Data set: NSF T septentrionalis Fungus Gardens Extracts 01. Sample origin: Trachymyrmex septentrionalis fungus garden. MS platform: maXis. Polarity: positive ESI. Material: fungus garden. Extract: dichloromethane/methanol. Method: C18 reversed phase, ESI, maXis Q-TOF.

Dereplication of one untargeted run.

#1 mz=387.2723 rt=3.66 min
1. 205.1312[100.0%] [C10H18N2NaO+]
2. 178.1186[14.3%]
3. 206.1320[13.0%]
4. 183.1174[2.5%]
What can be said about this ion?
Composition C20H36N4NaO2+; not identified further. Confidence 0.98.

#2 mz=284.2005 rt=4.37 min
1. 284.2007[100.0%] [precursor]
2. 199.1345[14.6%] [C14H17N+•]
3. 198.1284[11.6%] [C14H16N+ (C5H10O lost)]
4. 184.1111[5.1%] [C13H14N+]
5. 266.1905[3.7%] [C19H24N+ (H2O lost)]
6. 226.1584[3.5%] [C16H20N+ (C3H6O lost)]
7. 200.1396[2.7%]
8. 269.1769[2.6%] [C18H23NO+•]
9. 242.1526[2.3%] [C16H20NO+ (C3H6 lost)]
10. 182.0960[2.1%] [C13H12N+]
11. 183.1010[1.9%]
12. 268.1691[1.5%] [C18H22NO+ (CH4 lost)]
13. 250.1595[1.3%] [C18H20N+ (CH6O lost)]
14. 251.1652[1.3%]
Identity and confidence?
Likely formula C19H25NO ([M+H]+, ion C19H26NO+). Confidence 0.94.

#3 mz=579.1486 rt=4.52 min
1. 271.0605[100.0%] [C15H11O5+]
2. 273.0730[26.5%]
3. 272.0660[25.4%]
4. 309.0921[12.7%] [C22H13O2+]
5. 408.2202[8.0%]
6. 269.1552[7.1%]
7. 209.0736[7.1%]
8. 577.3961[7.1%]
9. 335.1845[6.7%]
10. 576.3338[6.6%]
11. 369.0458[5.9%] [C15H13O11+]
12. 455.1460[5.7%]
13. 368.6651[5.5%]
14. 577.3392[5.4%]
Which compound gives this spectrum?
Composition C30H27O12+; not identified further. Class: Flavonoids. Confidence 0.92.
